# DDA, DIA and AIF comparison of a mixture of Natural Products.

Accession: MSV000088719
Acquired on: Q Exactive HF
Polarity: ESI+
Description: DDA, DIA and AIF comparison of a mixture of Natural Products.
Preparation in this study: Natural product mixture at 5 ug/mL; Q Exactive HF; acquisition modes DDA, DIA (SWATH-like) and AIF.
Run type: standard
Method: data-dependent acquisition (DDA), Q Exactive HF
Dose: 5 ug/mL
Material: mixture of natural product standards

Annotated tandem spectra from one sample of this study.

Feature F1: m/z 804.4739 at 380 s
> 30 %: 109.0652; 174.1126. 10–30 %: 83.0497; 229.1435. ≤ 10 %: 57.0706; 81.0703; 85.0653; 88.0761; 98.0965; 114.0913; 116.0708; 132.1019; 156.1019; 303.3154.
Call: The ion is C40H70NO15+. Confidence 0.99.
Peak formulas, by exact mass: m/z 57.0706 C4H9+; m/z 83.0497 C5H7O+; m/z 85.0653 C5H9O+; m/z 88.0761 C4H10NO+; m/z 109.0652 C7H9O+; m/z 116.0708 C5H10NO2+; m/z 132.1019 C6H14NO2+; m/z 156.1019 C8H14NO2+; m/z 174.1126 C8H16NO3+; m/z 229.1435 C12H21O4+

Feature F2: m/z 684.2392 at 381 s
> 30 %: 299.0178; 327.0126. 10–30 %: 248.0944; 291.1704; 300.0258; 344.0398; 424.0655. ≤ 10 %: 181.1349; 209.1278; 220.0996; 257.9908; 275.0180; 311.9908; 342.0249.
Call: C33H43BrN5O6+; most likely C33H42BrN5O6 as [M+H]+. No structure assigned. Likely class: Ergoline and derivatives. Confidence 0.92.
Peak formulas, by exact mass: m/z 275.0180 C13H12BrN2+; m/z 291.1704 C16H23N2O3+; m/z 299.0178 C15H12BrN2+; m/z 327.0126 C16H12BrN2O+; m/z 342.0249 C16H13BrN3O+; m/z 344.0398 C16H15BrN3O+; m/z 424.0655 C21H19BrN3O2+

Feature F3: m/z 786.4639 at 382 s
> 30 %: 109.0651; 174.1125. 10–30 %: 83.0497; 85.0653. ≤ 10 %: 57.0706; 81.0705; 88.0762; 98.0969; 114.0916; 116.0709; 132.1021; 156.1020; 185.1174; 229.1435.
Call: [M+H]+, C40H67NO14, COC1C(O)CC(=O)OC(C)CC=CC=CC(O)C(C)CC(CC=O)C1OC1OC(C)C(OC2CC(C)(O)C(OC(=O)CC(C)C)C(C)O2)C(N(C)C)C1O, Turimycin H-5 [level 2]. Belongs to Organic oxygen compounds / Organooxygen compounds.
Peak formulas, by exact mass: m/z 57.0706 C4H9+; m/z 81.0705 C6H9+; m/z 83.0497 C5H7O+; m/z 85.0653 C5H9O+; m/z 88.0762 C4H10NO+; m/z 98.0969 C6H12N+; m/z 109.0651 C7H9O+; m/z 114.0916 C6H12NO+; m/z 116.0709 C5H10NO2+; m/z 132.1021 C6H14NO2+; m/z 156.1020 C8H14NO2+; m/z 174.1125 C8H16NO3+; m/z 185.1174 C10H17O3+; m/z 229.1435 C12H21O4+

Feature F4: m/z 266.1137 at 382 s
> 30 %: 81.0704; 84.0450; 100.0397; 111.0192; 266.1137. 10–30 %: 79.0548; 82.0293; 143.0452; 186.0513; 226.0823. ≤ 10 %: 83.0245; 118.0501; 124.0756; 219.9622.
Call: C12H16N3O4+; most likely C12H15N3O4 as [M+H]+. No structure assigned. Confidence 0.71.
Peak formulas, by exact mass: m/z 79.0548 C6H7+ (loss of C6H9N3O4); m/z 81.0704 C6H9+ (loss of C6H7N3O4); m/z 82.0293 C4H4NO+ (loss of C8H12N2O3); m/z 83.0245 C3H3N2O+ (loss of C9H13NO3); m/z 84.0450 C4H6NO+ (loss of C8H10N2O3); m/z 100.0397 C4H6NO2+ (loss of C8H10N2O2); m/z 111.0192 C4H3N2O2+ (loss of C8H13NO2); m/z 118.0501 C4H8NO3+ (loss of C8H8N2O); m/z 124.0756 C7H10NO+ (loss of C5H6N2O3); m/z 143.0452 C5H7N2O3+ (loss of C7H9NO); m/z 186.0513 C6H8N3O4+ (loss of C6H8); m/z 226.0823 C9H12N3O4+ (loss of C3H4); m/z 266.1137 C12H16N3O4+ precursor

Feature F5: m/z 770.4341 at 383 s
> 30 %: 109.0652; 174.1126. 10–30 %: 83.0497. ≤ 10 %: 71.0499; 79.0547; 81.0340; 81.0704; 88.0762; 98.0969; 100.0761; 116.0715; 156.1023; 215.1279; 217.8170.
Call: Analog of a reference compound (COC1C(O)CC(=O)OC(C)C=CC=CCC(=O)C(C)CC(CC=O)C1OC1OC(C)C(OC2CC(C)(O)C(OC(=O)CC(C)C)C(C)O2)C(N(C)C)C1O); mass difference -14.0157, -CH2. That gives C39H63NO14 ([M+H]+). Likely change: one CH2 fewer (demethylated form or lower homolog).
Peak formulas, by exact mass: m/z 71.0499 C4H7O+; m/z 79.0547 C6H7+; m/z 81.0340 C5H5O+; m/z 81.0704 C6H9+; m/z 83.0497 C5H7O+; m/z 88.0762 C4H10NO+; m/z 98.0969 C6H12N+; m/z 100.0761 C5H10NO+; m/z 109.0652 C7H9O+; m/z 116.0715 C5H10NO2+; m/z 156.1023 C8H14NO2+; m/z 174.1126 C8H16NO3+; m/z 215.1279 C11H19O4+

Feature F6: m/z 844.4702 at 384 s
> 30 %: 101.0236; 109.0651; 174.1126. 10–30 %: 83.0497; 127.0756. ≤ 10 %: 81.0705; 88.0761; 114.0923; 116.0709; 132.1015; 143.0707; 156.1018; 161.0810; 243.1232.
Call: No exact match. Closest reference: Turimycin H-5, COC1C(O)CC(=O)OC(C)CC=CC=CC(O)C(C)CC(CC=O)C1OC1OC(C)C(OC2CC(C)(O)C(OC(=O)CC(C)C)C(C)O2)C(N(C)C)C1O ([M+H]+ 786.4634), shifted by +58.0055 (+C2H2O2). Formula C42H69NO16, [M+H]+. The link is tentative.
Peak formulas, by exact mass: m/z 81.0705 C6H9+; m/z 83.0497 C5H7O+; m/z 88.0761 C4H10NO+; m/z 109.0651 C7H9O+; m/z 114.0923 C6H12NO+; m/z 116.0709 C5H10NO2+; m/z 127.0756 C7H11O2+; m/z 132.1015 C6H14NO2+; m/z 143.0707 C7H11O3+; m/z 156.1018 C8H14NO2+; m/z 174.1126 C8H16NO3+; m/z 243.1232 C12H19O5+

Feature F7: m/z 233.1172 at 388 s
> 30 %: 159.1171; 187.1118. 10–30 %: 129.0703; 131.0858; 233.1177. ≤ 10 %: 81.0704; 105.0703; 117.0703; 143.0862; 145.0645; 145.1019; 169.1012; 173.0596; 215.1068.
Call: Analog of Arglabin (C=C1C(=O)OC2C1CCC1(C)OC13CC=C(C)C23); mass difference -14.0157, -CH2. That gives C14H16O3 ([M+H]+). Most simply one CH2 fewer (demethylated form or lower homolog), position undetermined. The scaffold is a hypothesis.
Peak formulas, by exact mass: m/z 105.0703 C8H9+ (loss of C6H8O3); m/z 117.0703 C9H9+ (loss of C5H8O3); m/z 129.0703 C10H9+ (loss of C4H8O3); m/z 131.0858 C10H11+ (loss of C4H6O3); m/z 143.0862 C11H11+ (loss of C3H6O3); m/z 145.0645 C10H9O+ (loss of C4H8O2); m/z 145.1019 C11H13+ (loss of C3H4O3); m/z 159.1171 C12H15+ (loss of C2H2O3); m/z 169.1012 C13H13+ (loss of CH2O2 + H2O); m/z 187.1118 C13H15O+ (loss of CH2O2); m/z 215.1068 C14H15O2+ (loss of H2O); m/z 233.1177 C14H17O3+ precursor

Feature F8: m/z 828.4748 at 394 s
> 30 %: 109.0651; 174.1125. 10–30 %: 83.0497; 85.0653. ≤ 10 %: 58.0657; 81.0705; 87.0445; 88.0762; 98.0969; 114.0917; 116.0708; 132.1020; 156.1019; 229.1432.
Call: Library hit: josamycin; C42H69NO15; [M+H]+; C1C=CC=CC(O)C(C)CC(CC=O)C(OC2OC(C)C(OC3CC(C)(O)C(OC(=O)CC(C)C)C(C)O3)C(N(C)C)C2O)C(OC)C(OC(C)=O)CC(=O)OC1C. Belongs to Organooxygen compounds.
Peak formulas, by exact mass: m/z 81.0705 C6H9+; m/z 83.0497 C5H7O+; m/z 85.0653 C5H9O+; m/z 87.0445 C4H7O2+; m/z 88.0762 C4H10NO+; m/z 98.0969 C6H12N+; m/z 109.0651 C7H9O+; m/z 114.0917 C6H12NO+; m/z 116.0708 C5H10NO2+; m/z 132.1020 C6H14NO2+; m/z 156.1019 C8H14NO2+; m/z 174.1125 C8H16NO3+; m/z 229.1432 C12H21O4+

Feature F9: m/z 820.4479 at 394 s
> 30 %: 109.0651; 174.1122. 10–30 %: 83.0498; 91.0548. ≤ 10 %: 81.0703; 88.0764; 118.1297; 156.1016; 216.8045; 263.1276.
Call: The ion is C43H66NO14+. Likely class: Organooxygen compounds. Confidence 0.93.
Peak formulas, by exact mass: m/z 81.0703 C6H9+; m/z 83.0498 C5H7O+; m/z 88.0764 C4H10NO+; m/z 91.0548 C7H7+; m/z 109.0651 C7H9O+; m/z 156.1016 C8H14NO2+; m/z 174.1122 C8H16NO3+; m/z 263.1276 C15H19O4+

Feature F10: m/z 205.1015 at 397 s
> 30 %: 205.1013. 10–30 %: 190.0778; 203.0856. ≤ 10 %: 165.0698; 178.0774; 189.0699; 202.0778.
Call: The ion is C16H13+. Confidence 1.00.
Peak formulas, by exact mass: m/z 189.0699 C15H9+ (loss of CH4); m/z 190.0778 C15H10+•; m/z 205.1013 C16H13+ precursor

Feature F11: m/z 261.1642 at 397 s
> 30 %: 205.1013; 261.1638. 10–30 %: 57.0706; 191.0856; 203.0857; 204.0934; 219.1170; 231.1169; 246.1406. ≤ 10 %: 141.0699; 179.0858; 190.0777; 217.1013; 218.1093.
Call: The ion is C20H21+. Confidence 0.99.
Peak formulas, by exact mass: m/z 57.0706 C4H9+; m/z 141.0699 C11H9+ (loss of C9H12); m/z 179.0858 C14H11+ (loss of C6H10); m/z 190.0777 C15H10+•; m/z 191.0856 C15H11+ (loss of C5H10); m/z 203.0857 C16H11+ (loss of C4H10); m/z 204.0934 C16H12+•; m/z 205.1013 C16H13+ (loss of C4H8); m/z 217.1013 C17H13+ (loss of C3H8); m/z 218.1093 C17H14+•; m/z 219.1170 C17H15+ (loss of C3H6); m/z 231.1169 C18H15+ (loss of C2H6); m/z 246.1406 C19H18+•; m/z 261.1638 C20H21+ precursor

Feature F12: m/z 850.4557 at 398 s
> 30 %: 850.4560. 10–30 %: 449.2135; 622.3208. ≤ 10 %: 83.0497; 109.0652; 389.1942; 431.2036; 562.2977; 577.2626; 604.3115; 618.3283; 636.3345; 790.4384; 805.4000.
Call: josamycin, C42H69NO15, [M+Na]+, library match (level 2). SMILES COC1C(OC(C)=O)CC(=O)OC(C)CC=CC=CC(O)C(C)CC(CC=O)C1OC1OC(C)C(OC2CC(C)(O)C(OC(=O)CC(C)C)C(C)O2)C(N(C)C)C1O. (Organic oxygen compounds > Organooxygen compounds).
Peak formulas, by exact mass: m/z 83.0497 C5H7O+; m/z 109.0652 C7H9O+; m/z 389.1942 C20H30NaO6+; m/z 431.2036 C22H32NaO7+; m/z 577.2626 C28H42NaO11+; m/z 622.3208 C30H49NNaO11+; m/z 805.4000 C40H62NaO15+ (loss of C2H7N); m/z 850.4560 C42H69NNaO15+ precursor

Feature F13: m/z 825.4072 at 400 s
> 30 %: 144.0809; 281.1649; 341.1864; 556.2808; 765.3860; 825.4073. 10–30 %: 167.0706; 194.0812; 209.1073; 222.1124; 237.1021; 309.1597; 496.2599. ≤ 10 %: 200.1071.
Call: C46H56N4O10, [M+H]+, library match (level 2). SMILES CCC(=O)CC1CN(C=O)CCc2c([nH]c3ccccc23)C(C(=O)OC)(c2cc3c(cc2OC)N(C)C2C(O)(C(=O)OC)C(OC(C)=O)C4(CC)C=CCN5CCC32C54)C1. Compound class: Alkaloids and derivatives > Plumeran-type alkaloids.
Peak formulas, by exact mass: m/z 144.0809 C10H10N+; m/z 167.0706 C9H11O3+; m/z 194.0812 C10H12NO3+; m/z 200.1071 C13H14NO+; m/z 209.1073 C14H13N2+; m/z 222.1124 C12H16NO3+; m/z 237.1021 C15H13N2O+; m/z 281.1649 C18H21N2O+; m/z 309.1597 C19H21N2O2+; m/z 341.1864 C20H25N2O3+; m/z 496.2599 C31H34N3O3+; m/z 556.2808 C33H38N3O5+; m/z 765.3860 C44H53N4O8+ (loss of C2H4O2); m/z 825.4073 C46H57N4O10+ precursor

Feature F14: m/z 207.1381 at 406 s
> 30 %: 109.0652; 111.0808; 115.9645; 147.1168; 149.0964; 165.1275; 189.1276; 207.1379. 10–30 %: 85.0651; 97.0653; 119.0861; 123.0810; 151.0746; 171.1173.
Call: The ion is C13H19O2+. Confidence 1.00.
Peak formulas, by exact mass: m/z 85.0651 C5H9O+ (loss of C8H10O); m/z 97.0653 C6H9O+ (loss of C7H10O); m/z 109.0652 C7H9O+ (loss of C6H10O); m/z 111.0808 C7H11O+ (loss of C6H8O); m/z 119.0861 C9H11+ (loss of C4H8O2); m/z 123.0810 C8H11O+ (loss of C5H8O); m/z 147.1168 C11H15+ (loss of C2H4O2); m/z 149.0964 C10H13O+ (loss of C3H6O); m/z 151.0746 C9H11O2+ (loss of C4H8); m/z 165.1275 C11H17O+ (loss of C2H2O); m/z 171.1173 C13H15+ (loss of 2 H2O); m/z 189.1276 C13H17O+ (loss of H2O); m/z 207.1379 C13H19O2+ precursor

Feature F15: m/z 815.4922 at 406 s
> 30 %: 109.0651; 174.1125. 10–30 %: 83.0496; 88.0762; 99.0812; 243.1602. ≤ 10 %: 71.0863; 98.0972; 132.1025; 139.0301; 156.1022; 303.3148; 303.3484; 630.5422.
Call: The ion is C41H71N2O14+. Confidence 0.96.
Peak formulas, by exact mass: m/z 71.0863 C5H11+; m/z 83.0496 C5H7O+; m/z 88.0762 C4H10NO+; m/z 98.0972 C6H12N+; m/z 99.0812 C6H11O+; m/z 109.0651 C7H9O+; m/z 132.1025 C6H14NO2+; m/z 156.1022 C8H14NO2+; m/z 174.1125 C8H16NO3+; m/z 243.1602 C13H23O4+

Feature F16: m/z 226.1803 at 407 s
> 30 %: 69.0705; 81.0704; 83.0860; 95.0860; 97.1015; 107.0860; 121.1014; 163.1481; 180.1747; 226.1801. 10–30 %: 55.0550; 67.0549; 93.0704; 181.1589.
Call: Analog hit: FA 13:1;O2 | [M+H-H2O]+ | delta -0.9840 | +HN -O. That gives C13H24NO2+. Most simply O replaced by NH (such as acid to amide), position undetermined. The formula is firmer than the structure.
Peak formulas, by exact mass: m/z 55.0550 C4H7+ (loss of C9H17NO2); m/z 67.0549 C5H7+ (loss of C8H17NO2); m/z 69.0705 C5H9+ (loss of C8H15NO2); m/z 81.0704 C6H9+ (loss of C7H15NO2); m/z 83.0860 C6H11+ (loss of C7H13NO2); m/z 93.0704 C7H9+ (loss of C6H15NO2); m/z 95.0860 C7H11+ (loss of C6H13NO2); m/z 97.1015 C7H13+ (loss of C6H11NO2); m/z 107.0860 C8H11+ (loss of C5H13NO2); m/z 121.1014 C9H13+ (loss of C4H11NO2); m/z 163.1481 C12H19+ (loss of CH5NO2); m/z 180.1747 C12H22N+ (loss of CH2O2); m/z 181.1589 C12H21O+ (loss of CH3NO); m/z 226.1801 C13H24NO2+ precursor

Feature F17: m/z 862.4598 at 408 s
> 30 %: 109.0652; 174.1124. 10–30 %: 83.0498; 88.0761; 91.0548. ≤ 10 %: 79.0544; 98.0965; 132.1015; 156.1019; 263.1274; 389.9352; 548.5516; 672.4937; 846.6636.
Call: C45H68NO15+; most likely C45H67NO15 as [M+H]+. No structure assigned. Likely class: Carboxylic acids and derivatives. Confidence 0.95.
Candidates for C45H67NO15 [M+H]+, with the chance of each: CCC(=O)OC1C(C)OC(OC2C(C)OC(OC3C(CC=O)CC(C)C(O)C=CC=CCC(C)OC(=O)CC(OC(=O)c4ccccc4)C3OC)C(O)C2N(C)C)CC1(C)O: 0.30; COC1C(OC(C)=O)CC(=O)OC(C)CC=CC=CC(O)C(C)CC(CC=O)C1OC1OC(C)C(OC2CC(C)(O)C(OC(=O)Cc3ccccc3)C(C)O2)C(N(C)C)C1O (in silico): 0.09; something else: 0.61
Peak formulas, by exact mass: m/z 79.0544 C6H7+; m/z 83.0498 C5H7O+; m/z 88.0761 C4H10NO+; m/z 91.0548 C7H7+; m/z 98.0965 C6H12N+; m/z 109.0652 C7H9O+; m/z 132.1015 C6H14NO2+; m/z 156.1019 C8H14NO2+; m/z 174.1124 C8H16NO3+; m/z 263.1274 C15H19O4+

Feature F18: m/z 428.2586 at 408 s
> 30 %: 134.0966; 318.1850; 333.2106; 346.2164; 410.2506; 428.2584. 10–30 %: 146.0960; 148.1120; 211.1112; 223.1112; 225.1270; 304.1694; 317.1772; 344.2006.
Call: The ion is C29H34NO2+. Likely class: Steroids and steroid derivatives. Confidence 0.92.
Peak formulas, by exact mass: m/z 134.0966 C9H12N+; m/z 146.0960 C10H12N+; m/z 148.1120 C10H14N+; m/z 211.1112 C15H15O+; m/z 223.1112 C16H15O+; m/z 225.1270 C16H17O+; m/z 304.1694 C21H22NO+ (loss of C8H12O); m/z 317.1772 C22H23NO+•; m/z 318.1850 C22H24NO+ (loss of C7H10O); m/z 344.2006 C24H26NO+ (loss of C5H8O); m/z 346.2164 C24H28NO+ (loss of C5H6O); m/z 428.2584 C29H34NO2+ precursor

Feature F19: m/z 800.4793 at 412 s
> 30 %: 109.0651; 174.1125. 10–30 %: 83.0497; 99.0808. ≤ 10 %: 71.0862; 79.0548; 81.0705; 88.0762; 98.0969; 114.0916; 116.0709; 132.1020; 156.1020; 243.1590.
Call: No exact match. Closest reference: Turimycin H-5, COC1C(O)CC(=O)OC(C)CC=CC=CC(O)C(C)CC(CC=O)C1OC1OC(C)C(OC2CC(C)(O)C(OC(=O)CC(C)C)C(C)O2)C(N(C)C)C1O ([M+H]+ 786.4634), shifted by +14.0157 (+CH2). Formula C41H69NO14, [M+H]+. Most simply one more CH2 (methylated form or homolog), position undetermined.
Peak formulas, by exact mass: m/z 71.0862 C5H11+; m/z 79.0548 C6H7+; m/z 81.0705 C6H9+; m/z 83.0497 C5H7O+; m/z 88.0762 C4H10NO+; m/z 98.0969 C6H12N+; m/z 99.0808 C6H11O+; m/z 109.0651 C7H9O+; m/z 114.0916 C6H12NO+; m/z 116.0709 C5H10NO2+; m/z 132.1020 C6H14NO2+; m/z 156.1020 C8H14NO2+; m/z 174.1125 C8H16NO3+; m/z 243.1590 C13H23O4+

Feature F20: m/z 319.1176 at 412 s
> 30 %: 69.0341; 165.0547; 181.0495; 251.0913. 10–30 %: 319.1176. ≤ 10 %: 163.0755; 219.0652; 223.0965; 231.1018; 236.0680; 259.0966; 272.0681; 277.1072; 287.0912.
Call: Neutral formula C17H18O6 ([M+H]+); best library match Dechlorogriseofulvin, SMILES COC1=CC(=O)CC(C)C12Oc1cc(OC)cc(OC)c1C2=O. (Benzofurans).
Peak formulas, by exact mass: m/z 69.0341 C4H5O+; m/z 165.0547 C9H9O3+ (loss of C8H10O3); m/z 181.0495 C9H9O4+ (loss of C8H10O2); m/z 219.0652 C12H11O4+ (loss of C5H8O2); m/z 223.0965 C12H15O4+ (loss of C5H4O2); m/z 251.0913 C13H15O5+ (loss of C4H4O); m/z 259.0966 C15H15O4+ (loss of C2H4O2); m/z 277.1072 C15H17O5+ (loss of C2H2O); m/z 287.0912 C16H15O5+ (loss of CH4O); m/z 319.1176 C17H19O6+ precursor

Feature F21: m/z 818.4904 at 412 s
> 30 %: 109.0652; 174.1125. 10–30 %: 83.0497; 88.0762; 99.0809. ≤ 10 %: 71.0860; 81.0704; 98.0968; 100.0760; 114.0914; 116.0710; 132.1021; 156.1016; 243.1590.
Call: The ion is C41H72NO15+. Confidence 0.99.
Peak formulas, by exact mass: m/z 71.0860 C5H11+; m/z 83.0497 C5H7O+; m/z 88.0762 C4H10NO+; m/z 98.0968 C6H12N+; m/z 99.0809 C6H11O+; m/z 109.0652 C7H9O+; m/z 116.0710 C5H10NO2+; m/z 132.1021 C6H14NO2+; m/z 156.1016 C8H14NO2+; m/z 174.1125 C8H16NO3+; m/z 243.1590 C13H23O4+

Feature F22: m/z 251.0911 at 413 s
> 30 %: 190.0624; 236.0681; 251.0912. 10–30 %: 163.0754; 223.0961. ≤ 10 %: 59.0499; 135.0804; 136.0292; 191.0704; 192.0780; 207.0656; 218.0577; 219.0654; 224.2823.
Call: C13H15O5+; most likely C13H14O5 as [M+H]+. No structure assigned. Confidence 0.97.
Peak formulas, by exact mass: m/z 59.0499 C3H7O+ (loss of C10H8O4); m/z 135.0804 C9H11O+ (loss of C4H4O4); m/z 163.0754 C10H11O2+ (loss of C3H4O3); m/z 190.0624 C11H10O3+•; m/z 191.0704 C11H11O3+ (loss of C2H4O2); m/z 207.0656 C11H11O4+ (loss of C2H4O); m/z 218.0577 C12H10O4+•; m/z 219.0654 C12H11O4+ (loss of CH4O); m/z 223.0961 C12H15O4+ (loss of CO); m/z 236.0681 C12H12O5+•; m/z 251.0912 C13H15O5+ precursor

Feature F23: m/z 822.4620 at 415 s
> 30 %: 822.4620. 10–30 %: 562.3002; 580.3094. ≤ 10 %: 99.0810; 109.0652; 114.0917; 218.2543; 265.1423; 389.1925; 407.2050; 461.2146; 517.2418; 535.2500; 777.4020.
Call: C41H69NNaO14+; most likely C41H69NO14 as [M+Na]+. No structure assigned. Confidence 0.98.
Candidates for C41H69NO14 [M+Na]+, with the chance of each: Leucomycin A13, CCCCCC(=O)OC1C(C)OC(OC2C(C)OC(OC3C(CC=O)CC(C)C(O)C=CC=CCC(C)OC(=O)CC(O)C3OC)C(O)C2N(C)C)CC1(C)O: 0.43; COC1C(O)CC(=O)OC(C)CC=CC=CC(O)C(C)CC(CC=O)C1OC1OC(C)C(OC2CC(C)(O)C(OC(=O)CCC(C)C)C(C)O2)C(N(C)C)C1O: 0.07; CCCCCC(=O)OC1(C)CC(OC2C(C)OC(OC3C(CC=O)CC(C)C(O)C=CC=CCC(C)OC(=O)CC(O)C3OC)C(O)C2N(C)C)OC(C)C1O: 0.05; something else: 0.45
Peak formulas, by exact mass: m/z 99.0810 C6H11O+; m/z 109.0652 C7H9O+; m/z 114.0917 C6H12NO+; m/z 265.1423 C13H22NaO4+; m/z 407.2050 C20H32NaO7+; m/z 461.2146 C23H34NaO8+; m/z 517.2418 C26H38NaO9+; m/z 580.3094 C28H47NNaO10+; m/z 777.4020 C39H62NaO14+ (loss of C2H7N); m/z 822.4620 C41H69NNaO14+ precursor

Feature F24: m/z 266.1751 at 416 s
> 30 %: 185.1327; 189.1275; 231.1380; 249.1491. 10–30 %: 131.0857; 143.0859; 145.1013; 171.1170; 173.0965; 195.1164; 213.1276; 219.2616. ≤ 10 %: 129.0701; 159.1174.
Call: C15H24NO3+; most likely C15H20O3 as [M+NH4]+. No structure assigned. Likely class: Prenol lipids. Confidence 0.95.
Candidates for C15H20O3 [M+NH4]+, with the chance of each: parthenolide, C=C1C(=O)OC2C1CCC(C)=CCCC1(C)OC21: 0.14; C=C1C(=O)OC2CC(C)C(CCC(C)=O)=CCC12: 0.04; something else: 0.82
Peak formulas, by exact mass: m/z 129.0701 C10H9+ (loss of C5H15NO3); m/z 131.0857 C10H11+ (loss of C5H13NO3); m/z 143.0859 C11H11+ (loss of C4H13NO3); m/z 145.1013 C11H13+ (loss of C4H11NO3); m/z 159.1174 C12H15+ (loss of C3H9NO3); m/z 171.1170 C13H15+ (loss of C2H9NO3); m/z 173.0965 C12H13O+ (loss of C3H11NO2); m/z 185.1327 C14H17+ (loss of CH7NO3); m/z 189.1275 C13H17O+ (loss of C2H7NO2); m/z 195.1164 C15H15+ (loss of H9NO3); m/z 213.1276 C15H17O+ (loss of 2 H2O + NH3); m/z 231.1380 C15H19O2+ (loss of H2O + NH3); m/z 249.1491 C15H21O3+ (loss of NH3)

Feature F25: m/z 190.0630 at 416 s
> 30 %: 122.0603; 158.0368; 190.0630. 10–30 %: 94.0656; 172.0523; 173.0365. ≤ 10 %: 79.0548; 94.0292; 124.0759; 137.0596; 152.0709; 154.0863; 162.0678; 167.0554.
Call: The ion is C8H13ClNO2+. Confidence 0.98.
Peak formulas, by exact mass: m/z 79.0548 C6H7+ (loss of C2H6ClNO2); m/z 94.0292 C5H4NO+ (loss of C3H9ClO); m/z 94.0656 C6H8N+ (loss of C2H5ClO2); m/z 122.0603 C7H8NO+ (loss of CH5ClO); m/z 124.0759 C7H10NO+ (loss of CH3ClO); m/z 154.0863 C8H12NO2+ (loss of HCl); m/z 158.0368 C7H9ClNO+ (loss of CH4O); m/z 162.0678 C7H13ClNO+ (loss of CO); m/z 172.0523 C8H11ClNO+ (loss of H2O); m/z 173.0365 C8H10ClO2+ (loss of NH3); m/z 190.0630 C8H13ClNO2+ precursor

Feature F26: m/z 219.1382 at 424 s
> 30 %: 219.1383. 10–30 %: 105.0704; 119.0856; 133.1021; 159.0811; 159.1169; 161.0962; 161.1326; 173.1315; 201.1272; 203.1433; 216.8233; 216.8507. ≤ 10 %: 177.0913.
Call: The ion is C14H19O2+. Confidence 1.00.
Peak formulas, by exact mass: m/z 105.0704 C8H9+ (loss of C6H10O2); m/z 119.0856 C9H11+ (loss of C5H8O2); m/z 133.1021 C10H13+ (loss of C4H6O2); m/z 159.0811 C11H11O+ (loss of C3H8O); m/z 159.1169 C12H15+ (loss of C2H4O2); m/z 161.0962 C11H13O+ (loss of C3H6O); m/z 161.1326 C12H17+ (loss of C2H2O2); m/z 177.0913 C11H13O2+ (loss of C3H6); m/z 201.1272 C14H17O+ (loss of H2O); m/z 219.1383 C14H19O2+ precursor

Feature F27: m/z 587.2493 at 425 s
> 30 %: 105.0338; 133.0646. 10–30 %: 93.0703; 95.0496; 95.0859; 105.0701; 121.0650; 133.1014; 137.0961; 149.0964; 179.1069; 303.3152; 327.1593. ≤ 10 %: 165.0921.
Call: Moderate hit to Baccatin III, CC(=O)OC1=C2C(C)C(O)CC(O)(C(OC(=O)c3ccccc3)C3C4(OC(C)=O)COC4CC(O)C3(C)C1=O)C2(C)C; C31H38O11 as [M+H]+. The formula is firmer than the structure.
Peak formulas, by exact mass: m/z 93.0703 C7H9+; m/z 95.0496 C6H7O+; m/z 95.0859 C7H11+; m/z 105.0338 C7H5O+; m/z 105.0701 C8H9+; m/z 121.0650 C8H9O+; m/z 133.0646 C9H9O+; m/z 133.1014 C10H13+; m/z 137.0961 C9H13O+; m/z 149.0964 C10H13O+; m/z 165.0921 C10H13O2+; m/z 179.1069 C11H15O2+; m/z 327.1593 C20H23O4+

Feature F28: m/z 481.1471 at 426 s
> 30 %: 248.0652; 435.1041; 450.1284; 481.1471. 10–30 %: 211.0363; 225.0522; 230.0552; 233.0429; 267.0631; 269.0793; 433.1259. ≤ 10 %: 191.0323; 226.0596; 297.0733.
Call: C24H26NaO9+; most likely C24H26O9 as [M+Na]+. No structure assigned. Confidence 0.95.
Peak formulas, by exact mass: m/z 191.0323 C8H8NaO4+; m/z 211.0363 C11H8NaO3+; m/z 225.0522 C12H10NaO3+; m/z 226.0596 C12H11NaO3+•; m/z 230.0552 C11H11NaO4+•; m/z 233.0429 C10H10NaO5+; m/z 248.0652 C11H13NaO5+•; m/z 267.0631 C14H12NaO4+; m/z 269.0793 C14H14NaO4+; m/z 297.0733 C15H14NaO5+ (loss of C9H12O4); m/z 433.1259 C23H22NaO7+ (loss of CH4O2); m/z 450.1284 C23H23NaO8+•; m/z 481.1471 C24H26NaO9+ precursor

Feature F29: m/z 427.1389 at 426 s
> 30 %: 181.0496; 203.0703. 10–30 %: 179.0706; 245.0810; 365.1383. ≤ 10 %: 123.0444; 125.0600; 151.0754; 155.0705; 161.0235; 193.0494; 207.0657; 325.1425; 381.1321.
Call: The ion is C23H23O8+. Confidence 1.00.
Peak formulas, by exact mass: m/z 123.0444 C7H7O2+; m/z 125.0600 C7H9O2+; m/z 151.0754 C9H11O2+; m/z 155.0705 C8H11O3+; m/z 161.0235 C9H5O3+; m/z 179.0706 C10H11O3+; m/z 181.0496 C9H9O4+; m/z 193.0494 C10H9O4+; m/z 203.0703 C12H11O3+; m/z 207.0657 C11H11O4+; m/z 245.0810 C14H13O4+ (loss of C9H10O4); m/z 365.1383 C22H21O5+ (loss of CH2O3)

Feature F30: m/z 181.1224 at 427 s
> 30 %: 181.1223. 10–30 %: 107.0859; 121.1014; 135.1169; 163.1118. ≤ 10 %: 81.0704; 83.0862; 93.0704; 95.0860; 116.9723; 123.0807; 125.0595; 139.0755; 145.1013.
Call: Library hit: Dihydroactinidiolide; C11H16O2; [M+H]+; CC1(C)CCCC2(C)OC(=O)C=C12. Belongs to Benzofurans.
Peak formulas, by exact mass: m/z 81.0704 C6H9+ (loss of C5H8O2); m/z 83.0862 C6H11+ (loss of C5H6O2); m/z 93.0704 C7H9+ (loss of C4H8O2); m/z 95.0860 C7H11+ (loss of C4H6O2); m/z 107.0859 C8H11+ (loss of C3H6O2); m/z 121.1014 C9H13+ (loss of C2H4O2); m/z 123.0807 C8H11O+ (loss of C3H6O); m/z 125.0595 C7H9O2+ (loss of C4H8); m/z 135.1169 C10H15+ (loss of CH2O2); m/z 139.0755 C8H11O2+ (loss of C3H6); m/z 145.1013 C11H13+ (loss of 2 H2O); m/z 163.1118 C11H15O+ (loss of H2O); m/z 181.1223 C11H17O2+ precursor

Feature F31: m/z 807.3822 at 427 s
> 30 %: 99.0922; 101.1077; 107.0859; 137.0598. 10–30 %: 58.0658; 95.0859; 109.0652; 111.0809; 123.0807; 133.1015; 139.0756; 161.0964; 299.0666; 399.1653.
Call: The ion is C42H55N4O12+. Likely class: Naphthofurans. Confidence 0.92.
Peak formulas, by exact mass: m/z 58.0658 C3H8N+; m/z 95.0859 C7H11+; m/z 99.0922 C5H11N2+; m/z 101.1077 C5H13N2+; m/z 107.0859 C8H11+; m/z 109.0652 C7H9O+; m/z 111.0809 C7H11O+; m/z 123.0807 C8H11O+; m/z 133.1015 C10H13+; m/z 137.0598 C8H9O2+; m/z 139.0756 C8H11O2+; m/z 161.0964 C11H13O+; m/z 299.0666 C15H11N2O5+; m/z 399.1653 C19H27O9+

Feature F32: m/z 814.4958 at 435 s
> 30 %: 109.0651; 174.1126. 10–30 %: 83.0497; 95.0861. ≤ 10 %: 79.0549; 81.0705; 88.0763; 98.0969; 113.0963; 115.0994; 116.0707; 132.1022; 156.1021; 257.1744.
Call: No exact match. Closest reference: Turimycin H-5, COC1C(O)CC(=O)OC(C)CC=CC=CC(O)C(C)CC(CC=O)C1OC1OC(C)C(OC2CC(C)(O)C(OC(=O)CC(C)C)C(C)O2)C(N(C)C)C1O ([M+H]+ 786.4634), shifted by +28.0313 (+C2H4). Formula C42H71NO14, [M+H]+.
Peak formulas, by exact mass: m/z 79.0549 C6H7+; m/z 81.0705 C6H9+; m/z 83.0497 C5H7O+; m/z 88.0763 C4H10NO+; m/z 98.0969 C6H12N+; m/z 109.0651 C7H9O+; m/z 113.0963 C7H13O+; m/z 116.0707 C5H10NO2+; m/z 132.1022 C6H14NO2+; m/z 156.1021 C8H14NO2+; m/z 174.1126 C8H16NO3+; m/z 257.1744 C14H25O4+

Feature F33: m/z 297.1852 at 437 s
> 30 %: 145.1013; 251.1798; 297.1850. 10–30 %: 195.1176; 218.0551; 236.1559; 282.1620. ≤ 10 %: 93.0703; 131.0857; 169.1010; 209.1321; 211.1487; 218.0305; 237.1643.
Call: The ion is C20H25O2+. Likely class: Prenol lipids. Confidence 1.00.
Peak formulas, by exact mass: m/z 93.0703 C7H9+; m/z 131.0857 C10H11+ (loss of C10H14O2); m/z 145.1013 C11H13+ (loss of C9H12O2); m/z 169.1010 C13H13+ (loss of C7H12O2); m/z 195.1176 C15H15+ (loss of C5H10O2); m/z 209.1321 C16H17+ (loss of C4H8O2); m/z 211.1487 C16H19+ (loss of C4H6O2); m/z 236.1559 C18H20+•; m/z 237.1643 C18H21+ (loss of C2H4O2); m/z 251.1798 C19H23+ (loss of CH2O2); m/z 282.1620 C19H22O2+•; m/z 297.1850 C20H25O2+ precursor
